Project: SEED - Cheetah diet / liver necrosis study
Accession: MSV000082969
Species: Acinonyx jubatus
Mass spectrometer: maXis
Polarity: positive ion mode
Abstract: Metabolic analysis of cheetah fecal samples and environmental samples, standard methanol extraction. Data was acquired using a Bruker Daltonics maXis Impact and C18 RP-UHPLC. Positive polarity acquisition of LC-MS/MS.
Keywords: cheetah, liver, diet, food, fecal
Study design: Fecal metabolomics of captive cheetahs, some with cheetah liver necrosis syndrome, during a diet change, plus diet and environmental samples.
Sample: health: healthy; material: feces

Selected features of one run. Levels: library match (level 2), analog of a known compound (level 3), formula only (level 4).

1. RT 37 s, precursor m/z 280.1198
strong (>30%): 119.0492 [C8H7O+] 136.0761 [C8H10NO+]
medium (5-30%): 72.0797 [C4H10N+] 91.0532 [C7H7+] 110.0685 116.0715 [C5H10NO2+] 118.0630 120.0805 [C8H10N+] 132.0647 [C5H10NO3+] 137.0781 162.0541 174.0638 216.1032 [C13H14NO2+ loss of CH2O2 + H2O] 234.1117 [C13H16NO3+ loss of CH2O2]
-> Ion formula probably C14H18NO5+. Likely class: Carboxylic acids and derivatives. Confidence 0.77.

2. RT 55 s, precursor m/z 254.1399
strong (>30%): 105.0699 [C8H9+] 134.0965 [C9H12N+] 236.1294 [C13H18NO3+ loss of H2O]
medium (5-30%): 84.0802 [C5H10N+] 106.0714 146.0966 [C10H12N+] 218.1202 [C13H16NO2+ loss of 2 H2O]
weak (<5%): 172.0328 176.1101 237.1307
-> Ion C13H20NO4+, likely [M+H]+ of C13H19NO4; structure open. Likely class: Benzene and substituted derivatives. Confidence 0.95.

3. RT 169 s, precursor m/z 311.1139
strong (>30%): 137.0601 [C8H9O2+] 179.0715 [C10H11O3+]
medium (5-30%): 138.0641 145.0285 [C9H5O2+] 177.0551 [C10H9O3+]
weak (<5%): 86.0953 149.0598 151.0749 178.0595 180.0725
-> The ion is C15H19O7+. Confidence 0.96.

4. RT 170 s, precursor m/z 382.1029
strong (>30%): 98.9760 137.0608 [C8H9O2+] 158.9975 177.0093 177.0558 [C10H9O3+]
medium (5-30%): 97.0286 [C5H5O2+] 140.9868 145.0285 [C9H5O2+] 172.0399 [C10H6NO2+] 179.0705 [C10H11O3+] 235.0281 277.0382 295.0512 307.0767
-> The ion is C17H17N3NaO6+. This ion alone may not settle the call. Confidence 0.94.

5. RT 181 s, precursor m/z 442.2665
strong (>30%): 86.0948 116.0700 129.1032 [C6H13N2O+] 143.1182 [C7H15N2O+] 157.0978 [C7H13N2O2+] 177.0569 [C10H9O3+] 186.1249 [C8H16N3O2+] 214.1204 [C9H16N3O3+]
medium (5-30%): 72.0805 [C4H10N+] 120.0815 [C8H10N+] 178.0590 215.1206 [C13H15N2O+] 229.1576 299.2069 [C14H27N4O3+]
-> Ion C20H36N5O6+, likely [M+H]+ of C20H35N5O6; structure open. Likely class: Polypeptides. Confidence 0.96.

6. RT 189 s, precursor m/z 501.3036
strong (>30%): 86.0963 [C5H12N+] 129.1031 [C6H13N2O+] 143.1182 [C7H15N2O+] 157.0980 [C7H13N2O2+] 171.1131 [C8H15N2O2+] 175.1096 [C7H15N2O3+] 228.1359 [C10H18N3O3+]
medium (5-30%): 72.0793 118.0864 [C5H12NO2+] 130.1045 173.0943 [C7H13N2O3+] 187.1078 [C8H15N2O3+] 217.1187 299.2093 [C14H27N4O3+]
-> Ion C22H41N6O7+, likely [M+H]+ of C22H40N6O7; structure open. Confidence 0.90.

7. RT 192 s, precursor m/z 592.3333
strong (>30%): 279.1350 [C14H19N2O4+]
medium (5-30%): 70.0644 [C4H8N+] 86.0966 [C5H12N+] 120.0819 [C8H10N+] 136.0755 [C8H10NO+] 157.0974 [C7H13N2O2+] 173.0939 [C7H13N2O3+] 185.0952 199.1803 [C11H23N2O+] 227.1752 254.1528 272.1610 [C12H22N3O4+] 280.1367 366.1678 [C17H24N3O6+]
-> Ion C29H46N5O8+, likely [M+H]+ of C29H45N5O8; structure open. Likely class: Polypeptides. Confidence 0.94.
Candidates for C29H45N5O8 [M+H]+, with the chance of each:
  CCC(C)C(N)C(=O)NC(C(=O)NC(CO)C(=O)N1CCCC1C(=O)NC(Cc1ccc(O)cc1)C(=O)O)C(C)CC (in silico) (5%)
  CC(C)CC(N)C(=O)NC(CC(C)C)C(=O)NC(CO)C(=O)N1CCCC1C(=O)NC(Cc1ccc(O)cc1)C(=O)O (in silico) (4%)
  CCC(C)C(NC(=O)C(N)CC(C)C)C(=O)NC(CO)C(=O)N1CCCC1C(=O)NC(Cc1ccc(O)cc1)C(=O)O (in silico) (3%)
  something else (88%)

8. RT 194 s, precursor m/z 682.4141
strong (>30%): 155.0818 [C7H11N2O2+] 217.1194 226.1188 [C10H16N3O3+] 226.1561 [C11H20N3O2+] 254.1514 [C12H20N3O3+] 284.1621 397.2457 414.2352 470.2599 496.3124
medium (5-30%): 187.1076 [C8H15N2O3+] 197.1301 [C10H17N2O2+] 213.1600 [C11H21N2O2+] 466.3024
-> Ion C32H56N7O9+, likely [M+H]+ of C32H55N7O9; structure open. Confidence 0.92.

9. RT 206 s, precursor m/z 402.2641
strong (>30%): 402.2651 [C24H36NO4+ precursor]
medium (5-30%): 340.2639 [C23H34NO+ loss of CH2O3] 384.2551 [C24H34NO3+ loss of H2O]
weak (<5%): 72.0802 [C4H10N+] 143.1175 202.0863 [C12H12NO2+] 226.1596 [C16H20N+] 244.1702 [C16H22NO+] 316.1910 [C19H26NO3+ loss of C5H10O] 322.2518 330.2162 341.2699 366.2430 [C24H32NO2+ loss of 2 H2O] 385.2589
-> Ion C24H36NO4+, likely [M+H]+ of C24H35NO4; structure open. Confidence 0.86.

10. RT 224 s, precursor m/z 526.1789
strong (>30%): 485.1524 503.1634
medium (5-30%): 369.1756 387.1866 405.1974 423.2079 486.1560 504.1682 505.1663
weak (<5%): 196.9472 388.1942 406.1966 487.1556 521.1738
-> No confident match or formula.

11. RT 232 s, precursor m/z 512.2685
strong (>30%): 255.0666 [C15H11O4+]
medium (5-30%): 209.1331 [C16H17+] 256.0702 333.2231 [C24H29O+]
weak (<5%): 126.0226 210.1373 227.1455 257.0743 334.2246 335.2397 351.2332 [C24H31O2+] 476.2461
-> The ion is C26H42NO7S+. Likely class: Steroids and steroid derivatives. Confidence 0.97.

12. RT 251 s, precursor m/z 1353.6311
strong (>30%): 247.0825 [C10H15O7+]
medium (5-30%): 109.0288 [C6H5O2+] 127.0390 [C6H7O3+] 163.0612 [C6H11O5+] 169.0505 [C8H9O4+] 187.0613 [C8H11O5+] 229.0719 [C10H13O6+] 248.0860 421.3479 [C30H45O+] 439.3573 [C30H47O2+] 457.3688 [C30H49O3+]
weak (<5%): 141.0196 440.3622 458.3711
-> The ion is C63H101O31+. Likely class: Organooxygen compounds. Confidence 0.90.

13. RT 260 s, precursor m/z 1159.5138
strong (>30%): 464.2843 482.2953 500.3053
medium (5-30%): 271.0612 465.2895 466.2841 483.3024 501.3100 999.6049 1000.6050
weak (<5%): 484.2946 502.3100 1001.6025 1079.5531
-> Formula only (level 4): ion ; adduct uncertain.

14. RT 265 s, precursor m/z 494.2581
strong (>30%): 126.0222 [C2H8NO3S+] 209.1345 [C16H17+] 333.2222 [C24H29O+]
medium (5-30%): 155.0869 [C12H11+] 183.1202 [C11H19S+] 197.1330 [C15H17+] 199.1510 [C12H23S+] 210.1374 227.1451 [C16H19O+] 275.1786 325.1163 351.2351 352.2343 [C20H34NO2S+] 476.2461 [C26H38NO5S+ loss of H2O]
-> The ion is C26H40NO6S+. Likely class: Steroids and steroid derivatives. Confidence 0.97.
Candidates, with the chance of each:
  CC(CCC(=O)NCCS(=O)(=O)O)C1CCC2C3C(O)CC4=CC(=O)CCC4(C)C3CC(O)C12C as [M+H-H2O]+ (in silico) (12%)
  CC(CCC(=O)NCCS(=O)(=O)O)C1CCC2C3C=CC4=CC(=O)CCC4(C)C3CC(O)C12C as [M+H]+ (in silico) (9%)
  something else (79%)

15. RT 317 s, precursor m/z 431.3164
strong (>30%): 413.3067 [C27H41O3+ loss of H2O] 414.3094
medium (5-30%): 85.0284 107.0859 [C8H11+] 119.0866 [C9H11+] 133.1025 [C10H13+] 145.1020 [C11H13+] 147.1185 [C11H15+] 159.1181 [C12H15+] 173.1327 [C13H17+] 213.1645 [C16H21+] 227.1800 [C17H23+] 255.2153 395.2970 [C27H39O2+ loss of 2 H2O]
-> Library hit: CC(CCCC(CO)C(=O)O)C1CCC2C3C(O)CC4CC(O)CCC4(C)C3CC(O)C12C; C27H46O6; [M+H-2H2O]+. Stereochemistry is not determined.

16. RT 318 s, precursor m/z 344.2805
strong (>30%): 85.0282 [C4H5O2+] 285.2018 344.2805 [C19H38NO4+ precursor]
medium (5-30%): 144.1031 [C7H14NO2+] 146.0592 147.0571 172.0399 183.1765 [C12H23O+] 199.1472 206.0695 281.2263 284.2016 286.2055 325.2569
-> The ion is C19H38NO4+. Confidence 1.00.

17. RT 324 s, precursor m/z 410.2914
strong (>30%): 85.0279 [C4H5O2+] 109.1013 [C8H13+] 119.0852 [C9H11+] 144.1034 [C7H14NO2+] 189.1659 [C14H21+] 355.2649 410.2902 [C23H40NO5+ precursor]
medium (5-30%): 91.0540 [C7H7+] 95.0860 [C7H11+] 107.0854 [C8H11+] 121.1013 [C9H13+] 133.1016 [C10H13+] 163.1500 [C12H19+] 223.2068 [C15H27O+]
-> CAR 16:3;O, C23H39NO5, [M+H]+; acylcarnitine by its class-specific fragments.

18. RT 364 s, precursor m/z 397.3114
strong (>30%): 145.1015 [C11H13+] 159.1175 [C12H15+] 213.1652 [C16H21+] 397.3109 [C27H41O2+ precursor]
medium (5-30%): 107.0852 [C8H11+] 119.0862 [C9H11+] 131.0863 [C10H11+] 133.1020 [C10H13+] 147.1171 [C11H15+] 161.1339 [C12H17+] 173.1330 [C13H17+] 199.1491 [C15H19+] 215.1805 [C16H23+] 227.1815 [C17H23+]
-> The ion is C27H41O2+. Likely class: Steroids and steroid derivatives. Possibly formed in the source. Confidence 1.00.

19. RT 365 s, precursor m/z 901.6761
strong (>30%): 397.3120 [C27H41O2+] 415.3226 [C27H43O3+]
medium (5-30%): 398.3147 399.3197 416.3260 468.3716
weak (<5%): 379.3010 383.3341 417.3289
-> The ion is C54H93O10+. Likely class: Steroids and steroid derivatives. Confidence 0.98.
Candidates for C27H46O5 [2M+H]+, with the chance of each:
  trihydroxycholestanoic acid, CC(CCCC(C)C1CCC2C3C(O)CC4CC(O)CCC4(C)C3CC(O)C12C)C(=O)O (30%)
  CCC1C(O)C2C(CC(O)C3(C)C(C(C)CC(C)C(=O)O)CCC23)C2(C)CCC(O)CC12 (6%)
  CC(CCCC(C)C1CC(O)C2C3C(O)CC4CC(O)CCC4(C)C3CCC12C)C(=O)O (4%)
  something else (60%)

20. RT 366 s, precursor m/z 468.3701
strong (>30%): 397.3117 [C27H41O2+ loss of H9NO3] 398.3141
medium (5-30%): 85.0278 [C4H5O2+] 123.1181 [C9H15+] 145.1020 [C11H13+] 159.1182 [C12H15+] 161.1343 [C12H17+] 199.1483 [C15H19+] 213.1641 [C16H21+] 227.1787 [C17H23+] 315.2330 415.3245 [C27H43O3+ loss of 2 H2O + NH3]
weak (<5%): 105.0706 [C8H9+] 287.2028
-> The ion is C27H50NO5+. Confidence 1.00.
